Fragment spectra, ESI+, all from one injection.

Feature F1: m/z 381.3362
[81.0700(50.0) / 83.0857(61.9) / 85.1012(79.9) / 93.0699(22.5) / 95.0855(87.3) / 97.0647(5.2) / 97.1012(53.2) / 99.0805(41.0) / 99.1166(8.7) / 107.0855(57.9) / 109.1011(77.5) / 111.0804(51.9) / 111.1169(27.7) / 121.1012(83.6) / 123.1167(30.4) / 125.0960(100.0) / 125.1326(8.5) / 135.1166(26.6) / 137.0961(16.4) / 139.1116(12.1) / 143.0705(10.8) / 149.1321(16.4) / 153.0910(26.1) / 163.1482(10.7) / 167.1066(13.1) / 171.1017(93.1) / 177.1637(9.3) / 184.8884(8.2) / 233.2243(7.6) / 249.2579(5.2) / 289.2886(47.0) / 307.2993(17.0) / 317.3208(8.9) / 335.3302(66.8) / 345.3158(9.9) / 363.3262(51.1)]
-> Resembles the [M+H]+ spectrum of FA 22:1 (m/z 339.3258); the precursor differs by +C2H2O. So [M+H]+ of C24H44O3. The scaffold is a hypothesis. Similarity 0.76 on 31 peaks. Elutes at 7.1 min.
Assigned peaks: 363.3262: C24H43O2+ loss of H2O | 345.3158: C24H41O+ loss of 2 H2O | 177.1637: C13H21+ | 167.1066: C10H15O2+ | 163.1482: C12H19+ | 153.0910: C9H13O2+ | 149.1321: C11H17+ | 139.1116: C9H15O+ | 137.0961: C9H13O+ | 135.1166: C10H15+ | 125.1326: C9H17+ | 125.0960: C8H13O+ | 123.1167: C9H15+ | 121.1012: C9H13+ | 111.1169: C8H15+ | 111.0804: C7H11O+ | 109.1011: C8H13+ | 107.0855: C8H11+ | 99.0805: C6H11O+ | 97.1012: C7H13+ | 97.0647: C6H9O+ | 95.0855: C7H11+ | 93.0699: C7H9+ | 85.1012: C6H13+ | 83.0857: C6H11+ | 81.0700: C6H9+

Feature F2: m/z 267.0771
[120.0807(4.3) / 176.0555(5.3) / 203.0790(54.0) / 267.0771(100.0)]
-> Likely formula C10H16N2O3S ([M+Na]+, ion C10H16N2NaO3S+). This ion alone may not settle the call. Elutes at 0.5 min.
Assigned peaks: 267.0771: C10H16N2NaO3S+ (precursor) | 203.0790: C9H12N2NaO2+ loss of CH4OS | 120.0807: C8H10N+ loss of C2H6NNaO3S

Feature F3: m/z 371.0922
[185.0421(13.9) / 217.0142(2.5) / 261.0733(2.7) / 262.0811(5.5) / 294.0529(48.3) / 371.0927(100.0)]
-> Likely formula C24H19S2 ([M]+, ion C24H19S2+). Elutes at 4.0 min.
Assigned peaks: 371.0927: C24H19S2+ (precursor) | 294.0529: C18H14S2+• | 262.0811: C18H14S+• | 261.0733: C18H13S+ loss of C6H6S | 217.0142: C12H9S2+ loss of C12H10 | 185.0421: C12H9S+ loss of C12H10S
Chance of each structure for C24H19S2 [M]+: diphenyl-(4-phenylsulfanylphenyl)sulfanium, c1ccc(Sc2ccc([S+](c3ccccc3)c3ccccc3)cc2)cc1: 0.45 | other: 0.55

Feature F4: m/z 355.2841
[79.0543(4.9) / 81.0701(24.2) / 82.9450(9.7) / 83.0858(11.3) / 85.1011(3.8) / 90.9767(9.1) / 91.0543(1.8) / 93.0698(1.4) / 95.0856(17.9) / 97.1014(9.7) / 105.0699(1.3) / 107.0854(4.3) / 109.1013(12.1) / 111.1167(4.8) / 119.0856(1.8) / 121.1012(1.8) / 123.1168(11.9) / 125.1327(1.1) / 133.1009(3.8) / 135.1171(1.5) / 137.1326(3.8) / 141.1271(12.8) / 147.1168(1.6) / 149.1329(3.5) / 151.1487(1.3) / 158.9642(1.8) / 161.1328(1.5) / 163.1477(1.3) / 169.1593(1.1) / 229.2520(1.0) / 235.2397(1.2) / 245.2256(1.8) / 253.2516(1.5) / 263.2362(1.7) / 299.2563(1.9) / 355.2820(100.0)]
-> Level 3: C21H38O4 | [M+H]+ | MG 18:2 or isomer. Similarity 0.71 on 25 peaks. Elutes at 5.4 min.
Assigned peaks: 355.2820: C21H39O4+ (precursor) | 263.2362: C18H31O+ loss of C3H8O3 | 245.2256: C18H29+ loss of C3H10O4 | 163.1477: C12H19+ loss of C9H20O4 | 161.1328: C12H17+ loss of C9H22O4 | 151.1487: C11H19+ | 149.1329: C11H17+ | 147.1168: C11H15+ | 137.1326: C10H17+ | 135.1171: C10H15+ | 133.1009: C10H13+ | 123.1168: C9H15+ | 121.1012: C9H13+ | 119.0856: C9H11+ | 111.1167: C8H15+ | 109.1013: C8H13+ | 107.0854: C8H11+ | 105.0699: C8H9+ | 97.1014: C7H13+ | 95.0856: C7H11+ | 93.0698: C7H9+ | 91.0543: C7H7+ | 85.1011: C6H13+ | 83.0858: C6H11+ | 81.0701: C6H9+ | 79.0543: C6H7+

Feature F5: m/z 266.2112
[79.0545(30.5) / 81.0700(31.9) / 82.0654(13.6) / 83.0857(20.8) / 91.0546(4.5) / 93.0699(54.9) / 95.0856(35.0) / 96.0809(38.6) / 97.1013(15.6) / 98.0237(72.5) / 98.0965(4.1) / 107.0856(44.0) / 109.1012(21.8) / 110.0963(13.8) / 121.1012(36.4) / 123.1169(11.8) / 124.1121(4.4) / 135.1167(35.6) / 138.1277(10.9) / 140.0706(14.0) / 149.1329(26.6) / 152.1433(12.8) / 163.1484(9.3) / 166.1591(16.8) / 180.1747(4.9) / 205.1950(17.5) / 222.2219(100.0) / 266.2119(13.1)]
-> The ion is C16H28NO2+. Elutes at 5.7 min.
Assigned peaks: 266.2119: C16H28NO2+ (precursor) | 222.2219: C15H28N+ loss of CO2 | 205.1950: C15H25+ loss of CH3NO2 | 180.1747: C12H22N+ loss of C4H6O2 | 166.1591: C11H20N+ loss of C5H8O2 | 163.1484: C12H19+ loss of C4H9NO2 | 152.1433: C10H18N+ loss of C6H10O2 | 149.1329: C11H17+ loss of C5H11NO2 | 140.0706: C7H10NO2+ loss of C9H18 | 138.1277: C9H16N+ loss of C7H12O2 | 135.1167: C10H15+ loss of C6H13NO2 | 124.1121: C8H14N+ loss of C8H14O2 | 123.1169: C9H15+ loss of C7H13NO2 | 121.1012: C9H13+ loss of C7H15NO2 | 110.0963: C7H12N+ loss of C9H16O2 | 109.1012: C8H13+ loss of C8H15NO2 | 107.0856: C8H11+ loss of C8H17NO2 | 98.0965: C6H12N+ loss of C10H16O2 | 98.0237: C4H4NO2+ loss of C12H24 | 97.1013: C7H13+ loss of C9H15NO2 | 96.0809: C6H10N+ loss of C10H18O2 | 95.0856: C7H11+ loss of C9H17NO2 | 93.0699: C7H9+ loss of C9H19NO2 | 91.0546: C7H7+ loss of C9H21NO2 | 83.0857: C6H11+ loss of C10H17NO2 | 82.0654: C5H8N+ loss of C11H20O2 | 81.0700: C6H9+ loss of C10H19NO2 | 79.0545: C6H7+ loss of C10H21NO2

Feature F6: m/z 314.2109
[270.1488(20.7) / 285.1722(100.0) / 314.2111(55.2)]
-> Likely formula C20H27NO2 ([M+H]+, ion C20H28NO2+). Elutes at 3.4 min.
Assigned peaks: 314.2111: C20H28NO2+ (precursor) | 285.1722: C18H23NO2+• | 270.1488: C17H20NO2+ loss of C3H8

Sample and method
Organism or sample type: Homo sapiens
Acquired on: Q Exactive
Preparation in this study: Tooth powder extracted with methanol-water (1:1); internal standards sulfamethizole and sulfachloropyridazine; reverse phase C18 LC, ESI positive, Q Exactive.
Material: tooth powder
Method: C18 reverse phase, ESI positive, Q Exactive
Clinical group: no disease reported
Extract: methanol-water (1:1)
Data set: phase2 1000 teeth
Repository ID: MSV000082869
